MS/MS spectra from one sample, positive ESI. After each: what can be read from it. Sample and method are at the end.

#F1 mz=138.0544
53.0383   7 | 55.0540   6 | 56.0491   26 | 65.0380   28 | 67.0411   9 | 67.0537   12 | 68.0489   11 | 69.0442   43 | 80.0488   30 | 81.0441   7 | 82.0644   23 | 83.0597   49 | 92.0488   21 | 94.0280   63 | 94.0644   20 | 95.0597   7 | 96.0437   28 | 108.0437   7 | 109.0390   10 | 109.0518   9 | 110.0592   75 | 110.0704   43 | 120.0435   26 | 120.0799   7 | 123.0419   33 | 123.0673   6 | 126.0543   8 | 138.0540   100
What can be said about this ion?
Peaks explained: 110.0592 C6H8NO+, 94.0280 C5H4NO+, 80.0488 C5H6N+, 65.0380 C5H5+. The ion is C7H8NO2+. (p = 0.99). Eluted at 9.0 min.

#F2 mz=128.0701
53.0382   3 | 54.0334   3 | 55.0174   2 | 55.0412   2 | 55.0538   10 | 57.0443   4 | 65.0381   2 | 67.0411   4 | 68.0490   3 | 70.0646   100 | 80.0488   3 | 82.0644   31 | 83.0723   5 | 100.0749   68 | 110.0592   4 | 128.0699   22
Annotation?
The ion is C6H10NO2+. (p = 0.99). Eluted at 8.9 min.

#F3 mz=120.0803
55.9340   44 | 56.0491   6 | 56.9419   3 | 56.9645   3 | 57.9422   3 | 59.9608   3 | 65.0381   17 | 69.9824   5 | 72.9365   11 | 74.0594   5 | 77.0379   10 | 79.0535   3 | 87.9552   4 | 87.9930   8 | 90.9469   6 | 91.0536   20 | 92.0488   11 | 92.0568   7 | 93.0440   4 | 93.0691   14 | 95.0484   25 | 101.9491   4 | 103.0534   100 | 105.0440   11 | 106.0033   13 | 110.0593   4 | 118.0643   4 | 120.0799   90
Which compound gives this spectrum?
Fragments: 103.0534 C8H7+, 93.0691 C7H9+, 91.0536 C7H7+, 65.0381 C5H5+. The ion is C8H10N+. (p = 0.99). Eluted at 8.9 min.

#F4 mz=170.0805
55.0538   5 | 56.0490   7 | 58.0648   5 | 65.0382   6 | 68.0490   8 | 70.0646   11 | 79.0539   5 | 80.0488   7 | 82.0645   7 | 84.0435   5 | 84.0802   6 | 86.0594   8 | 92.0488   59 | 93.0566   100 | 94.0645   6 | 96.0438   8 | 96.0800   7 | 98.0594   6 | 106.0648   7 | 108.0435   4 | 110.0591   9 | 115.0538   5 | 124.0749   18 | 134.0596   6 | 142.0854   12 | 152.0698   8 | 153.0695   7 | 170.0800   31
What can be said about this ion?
Assigned ions: 142.0854 C7H12NO2+, 124.0749 C7H10NO+, 92.0488 C6H6N+. Likely formula C8H11NO3 ([M+H]+, ion C8H12NO3+). (p = 0.71). Eluted at 8.9 min.
Ranked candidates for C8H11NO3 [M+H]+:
0.12 pyridoxine, Cc1ncc(CO)c(CO)c1O
0.06 2-hydroxy-1-[1-(2-hydroxyethyl)pyrrol-2-yl]ethanone, O=C(CO)c1cccn1CCO
0.04 7-(hydroxymethyl)-2,3-dihydro-1H-pyrrolizine-1,2-diol, OCc1ccn2c1C(O)C(O)C2
0.78 none of these

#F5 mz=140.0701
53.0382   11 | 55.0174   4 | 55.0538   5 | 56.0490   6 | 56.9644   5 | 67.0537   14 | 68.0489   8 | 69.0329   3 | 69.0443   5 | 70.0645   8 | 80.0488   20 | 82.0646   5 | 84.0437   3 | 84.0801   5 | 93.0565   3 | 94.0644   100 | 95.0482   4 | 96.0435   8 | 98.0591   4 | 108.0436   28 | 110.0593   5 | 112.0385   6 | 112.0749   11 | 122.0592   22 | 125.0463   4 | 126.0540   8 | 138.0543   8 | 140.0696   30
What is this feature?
Fragments: 108.0436 C6H6NO+, 94.0644 C6H8N+. The ion is C7H10NO2+. (p = 1.00). Eluted at 9.0 min.
Ranked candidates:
0.07 deferiprone, Cc1c(O)c(=O)ccn1C as [M+H]+
0.06 5-(hydroxymethyl)-1-methylpyrrole-2-carbaldehyde, Cn1c(C=O)ccc1CO as [M+H]+
0.03 1,4-dimethylpyridin-1-ium-2,3-diol, Cc1cc[n+](C)c(O)c1O as [M+H]+
0.84 none of these

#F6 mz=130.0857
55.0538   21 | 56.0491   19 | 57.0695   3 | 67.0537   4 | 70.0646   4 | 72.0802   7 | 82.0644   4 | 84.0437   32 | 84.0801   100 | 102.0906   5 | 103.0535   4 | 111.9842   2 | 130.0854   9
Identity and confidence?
Fragments: 102.0906 C5H12NO+, 84.0801 C5H10N+, 84.0437 C4H6NO+, 72.0802 C4H10N+, 56.0491 C3H6N+, 55.0538 C4H7+. The ion is C6H12NO2+. (p = 1.00). Eluted at 8.9 min.

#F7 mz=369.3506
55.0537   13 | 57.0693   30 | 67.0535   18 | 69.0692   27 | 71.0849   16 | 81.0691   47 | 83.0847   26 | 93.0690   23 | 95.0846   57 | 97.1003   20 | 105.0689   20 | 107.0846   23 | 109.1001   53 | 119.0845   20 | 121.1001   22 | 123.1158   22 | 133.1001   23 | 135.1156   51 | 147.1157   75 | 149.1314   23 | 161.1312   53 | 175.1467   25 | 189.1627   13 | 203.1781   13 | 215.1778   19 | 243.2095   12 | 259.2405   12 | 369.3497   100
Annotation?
Fragments: 147.1157 C11H15+, 95.0846 C7H11+. The ion is C27H45+. Likely class: Steroids and steroid derivatives. (p = 1.00). Eluted at 9.1 min.

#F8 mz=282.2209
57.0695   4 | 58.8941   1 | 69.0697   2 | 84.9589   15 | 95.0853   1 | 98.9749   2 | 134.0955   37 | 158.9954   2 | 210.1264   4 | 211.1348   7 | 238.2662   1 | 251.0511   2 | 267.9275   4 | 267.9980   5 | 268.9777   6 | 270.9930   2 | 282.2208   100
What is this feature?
Assigned ions: 210.1264 C15H16N+, 134.0955 C9H12N+, 69.0697 C5H9+, 57.0695 C4H9+. The ion is C20H28N+. (p = 0.98). Eluted at 8.9 min.
Ranked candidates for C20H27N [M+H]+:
0.14 N-phenyl-4-(2,4,4-trimethylpentan-2-yl)aniline, CC(C)(C)CC(C)(C)c1ccc(Nc2ccccc2)cc1
0.04 DBDPA, CC(C)(C)c1ccc(Nc2ccc(C(C)(C)C)cc2)cc1
0.82 none of these

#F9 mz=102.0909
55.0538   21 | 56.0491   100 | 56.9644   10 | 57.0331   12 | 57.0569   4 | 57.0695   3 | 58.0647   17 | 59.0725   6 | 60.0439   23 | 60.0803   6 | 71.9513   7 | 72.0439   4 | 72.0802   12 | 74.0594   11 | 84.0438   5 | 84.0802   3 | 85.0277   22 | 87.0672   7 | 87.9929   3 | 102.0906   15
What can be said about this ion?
The ion is C5H12NO+. Possibly formed in the source. (p = 1.00). Eluted at 9.0 min.

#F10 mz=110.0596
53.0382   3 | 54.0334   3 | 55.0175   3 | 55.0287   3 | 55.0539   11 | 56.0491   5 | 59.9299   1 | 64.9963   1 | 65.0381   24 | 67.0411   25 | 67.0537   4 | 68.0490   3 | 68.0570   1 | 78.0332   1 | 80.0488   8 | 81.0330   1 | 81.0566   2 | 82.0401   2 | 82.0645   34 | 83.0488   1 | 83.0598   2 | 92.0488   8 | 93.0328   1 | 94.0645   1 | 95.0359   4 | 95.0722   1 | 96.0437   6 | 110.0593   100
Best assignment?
Assigned ions: 92.0488 C6H6N+, 82.0645 C5H8N+, 65.0381 C5H5+, 55.0539 C4H7+. The ion is C6H8NO+. (p = 1.00). Eluted at 8.9 min.

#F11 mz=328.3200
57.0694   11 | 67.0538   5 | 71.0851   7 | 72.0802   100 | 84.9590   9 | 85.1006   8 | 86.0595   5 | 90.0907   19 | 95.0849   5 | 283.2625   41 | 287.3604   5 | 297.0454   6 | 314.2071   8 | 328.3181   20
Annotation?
Peaks explained: 90.0907 C4H12NO+, 72.0802 C4H10N+. Likely formula C20H41NO2 ([M+H]+, ion C20H42NO2+). (p = 0.94). Eluted at 9.0 min.
Ranked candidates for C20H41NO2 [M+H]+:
0.16 2-(dimethylamino)ethyl hexadecanoate, CCCCCCCCCCCCCCCC(=O)OCCN(C)C
0.09 1-(dimethylamino)ethyl hexadecanoate, CCCCCCCCCCCCCCCC(=O)OC(C)N(C)C
0.75 none of these

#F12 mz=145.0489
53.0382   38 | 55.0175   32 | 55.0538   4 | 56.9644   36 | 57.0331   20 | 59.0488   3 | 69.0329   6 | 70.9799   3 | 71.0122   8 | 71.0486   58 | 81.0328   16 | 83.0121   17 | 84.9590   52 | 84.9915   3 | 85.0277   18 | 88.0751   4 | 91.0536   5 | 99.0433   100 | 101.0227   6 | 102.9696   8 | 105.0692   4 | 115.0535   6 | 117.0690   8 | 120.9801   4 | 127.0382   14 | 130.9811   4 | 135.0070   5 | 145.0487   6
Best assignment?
Assigned ions: 99.0433 C5H7O2+, 71.0486 C4H7O+, 55.0175 C3H3O+, 53.0382 C4H5+. The ion is C6H9O4+. (p = 1.00). Eluted at 9.0 min.

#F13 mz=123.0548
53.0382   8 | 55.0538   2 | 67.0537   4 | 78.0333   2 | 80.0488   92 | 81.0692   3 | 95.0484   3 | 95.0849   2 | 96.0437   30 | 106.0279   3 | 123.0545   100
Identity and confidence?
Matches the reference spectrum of Nicotinamide. Formula C6H6N2O, ion [M+H]+, structure NC(=O)c1cccnc1. Eluted at 8.9 min.

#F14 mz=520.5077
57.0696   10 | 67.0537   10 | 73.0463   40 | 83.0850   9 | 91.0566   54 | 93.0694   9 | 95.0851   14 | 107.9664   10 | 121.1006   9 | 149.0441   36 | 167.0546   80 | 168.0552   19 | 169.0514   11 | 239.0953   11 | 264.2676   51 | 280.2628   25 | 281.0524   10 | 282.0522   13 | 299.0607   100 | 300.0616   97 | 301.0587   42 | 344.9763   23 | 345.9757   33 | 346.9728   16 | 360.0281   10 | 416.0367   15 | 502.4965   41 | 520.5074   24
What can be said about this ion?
Assigned ions: 264.2676 C18H34N+, 95.0851 C7H11+, 57.0696 C4H9+. ceramide; Cer 18:1;O2/16:0; C34H67NO3; [M+H-H2O]+. Eluted at 9.0 min.

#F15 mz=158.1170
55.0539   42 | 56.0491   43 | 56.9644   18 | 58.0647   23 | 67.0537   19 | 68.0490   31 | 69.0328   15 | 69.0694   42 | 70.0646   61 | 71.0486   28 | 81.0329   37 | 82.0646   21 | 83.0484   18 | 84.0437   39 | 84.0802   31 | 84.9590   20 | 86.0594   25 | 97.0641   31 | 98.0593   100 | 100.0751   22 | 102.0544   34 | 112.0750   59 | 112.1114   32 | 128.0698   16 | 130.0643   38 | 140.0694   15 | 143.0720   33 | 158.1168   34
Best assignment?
Fragments: 98.0593 C5H8NO+, 70.0646 C4H8N+. Likely formula C8H15NO2 ([M+H]+, ion C8H16NO2+). (p = 0.78). Eluted at 9.0 min.

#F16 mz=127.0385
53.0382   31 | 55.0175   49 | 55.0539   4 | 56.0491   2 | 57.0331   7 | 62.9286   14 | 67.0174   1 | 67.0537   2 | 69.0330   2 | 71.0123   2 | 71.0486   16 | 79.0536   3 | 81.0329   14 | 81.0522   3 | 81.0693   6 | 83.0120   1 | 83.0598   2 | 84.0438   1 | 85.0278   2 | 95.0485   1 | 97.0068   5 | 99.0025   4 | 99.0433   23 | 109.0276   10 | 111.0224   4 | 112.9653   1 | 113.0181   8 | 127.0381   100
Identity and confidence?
Assigned ions: 99.0433 C5H7O2+, 55.0175 C3H3O+, 53.0382 C4H5+. The ion is C6H7O3+. (p = 0.99). Eluted at 8.9 min.

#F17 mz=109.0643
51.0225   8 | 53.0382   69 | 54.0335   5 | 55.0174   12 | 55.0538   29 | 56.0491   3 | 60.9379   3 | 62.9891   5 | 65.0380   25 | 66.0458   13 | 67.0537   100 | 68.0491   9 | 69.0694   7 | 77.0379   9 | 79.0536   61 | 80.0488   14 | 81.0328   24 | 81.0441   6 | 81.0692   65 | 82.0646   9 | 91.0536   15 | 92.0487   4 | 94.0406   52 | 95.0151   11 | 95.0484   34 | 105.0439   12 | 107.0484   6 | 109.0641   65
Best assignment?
Main product ions: 81.0692 C6H9+, 67.0537 C5H7+, 53.0382 C4H5+. The ion is C7H9O+. (p = 1.00). Eluted at 8.9 min.

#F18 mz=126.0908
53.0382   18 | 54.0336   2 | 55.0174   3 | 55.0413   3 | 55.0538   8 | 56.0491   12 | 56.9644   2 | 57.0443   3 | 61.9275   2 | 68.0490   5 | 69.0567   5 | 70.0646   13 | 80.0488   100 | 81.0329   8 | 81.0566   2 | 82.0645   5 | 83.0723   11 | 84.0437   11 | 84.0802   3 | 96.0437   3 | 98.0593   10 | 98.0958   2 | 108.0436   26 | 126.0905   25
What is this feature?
Fragment formulas: 80.0488 C5H6N+, 53.0382 C4H5+. The ion is C7H12NO+. (p = 0.99). Eluted at 9.1 min.

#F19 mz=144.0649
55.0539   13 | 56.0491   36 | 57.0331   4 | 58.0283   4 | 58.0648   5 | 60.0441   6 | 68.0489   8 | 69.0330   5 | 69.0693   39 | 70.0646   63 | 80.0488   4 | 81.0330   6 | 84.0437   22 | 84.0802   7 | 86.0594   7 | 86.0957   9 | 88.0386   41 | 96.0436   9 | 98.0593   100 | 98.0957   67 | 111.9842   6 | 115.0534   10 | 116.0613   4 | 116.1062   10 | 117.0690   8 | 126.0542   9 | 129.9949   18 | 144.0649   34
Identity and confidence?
Main product ions: 98.0593 C5H8NO+, 70.0646 C4H8N+. The ion is C6H10NO3+. (p = 0.95). Eluted at 9.0 min.

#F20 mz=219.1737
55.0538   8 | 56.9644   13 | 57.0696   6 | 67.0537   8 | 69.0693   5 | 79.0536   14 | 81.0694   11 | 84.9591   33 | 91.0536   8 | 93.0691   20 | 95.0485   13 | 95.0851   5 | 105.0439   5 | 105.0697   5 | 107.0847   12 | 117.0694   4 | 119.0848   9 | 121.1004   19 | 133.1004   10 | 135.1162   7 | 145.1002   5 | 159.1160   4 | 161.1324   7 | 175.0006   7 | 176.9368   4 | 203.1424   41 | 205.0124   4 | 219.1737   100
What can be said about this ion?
Main product ions: 203.1424 C14H19O+, 93.0691 C7H9+. The ion is C15H23O+. (p = 1.00). Eluted at 9.0 min.
Ranked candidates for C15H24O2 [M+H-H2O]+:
0.28 3,5-Di-tert-butyl-4-hydroxybenzyl alcohol, CC(C)(C)c1cc(CO)cc(C(C)(C)C)c1O
0.72 none of these

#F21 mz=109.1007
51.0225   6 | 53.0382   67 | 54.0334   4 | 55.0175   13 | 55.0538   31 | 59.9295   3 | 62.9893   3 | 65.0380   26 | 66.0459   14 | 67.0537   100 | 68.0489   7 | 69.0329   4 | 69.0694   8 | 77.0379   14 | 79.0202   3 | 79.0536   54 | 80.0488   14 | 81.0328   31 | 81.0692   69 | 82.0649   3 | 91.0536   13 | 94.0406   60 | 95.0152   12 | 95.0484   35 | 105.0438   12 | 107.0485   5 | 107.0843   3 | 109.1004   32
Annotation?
Fragment formulas: 81.0692 C6H9+, 67.0537 C5H7+, 53.0382 C4H5+. The ion is C8H13+. (p = 0.99). Eluted at 9.0 min.

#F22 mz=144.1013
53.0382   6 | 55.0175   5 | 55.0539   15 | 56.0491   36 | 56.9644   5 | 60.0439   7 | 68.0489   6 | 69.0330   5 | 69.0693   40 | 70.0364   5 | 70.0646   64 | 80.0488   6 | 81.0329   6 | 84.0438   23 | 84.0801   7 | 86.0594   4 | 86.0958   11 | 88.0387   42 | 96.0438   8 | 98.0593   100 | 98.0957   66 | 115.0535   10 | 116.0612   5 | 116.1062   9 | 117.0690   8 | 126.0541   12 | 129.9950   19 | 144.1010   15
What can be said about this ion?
Peaks explained: 98.0957 C6H12N+, 98.0593 C5H8NO+, 88.0387 C3H6NO2+, 70.0646 C4H8N+, 69.0693 C5H9+, 56.0491 C3H6N+. The ion is C7H14NO2+. (p = 0.99). Eluted at 9.0 min.

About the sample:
Sample origin: Homo sapiens
Mass spectrometer: Orbitrap Fusion Lumos
This injection: material: plasma (NIST RM 8231 suite); group: suite 2 material C; extract: cold ethanol protein precipitation; method: C18 HSS T3, positive mode
Study: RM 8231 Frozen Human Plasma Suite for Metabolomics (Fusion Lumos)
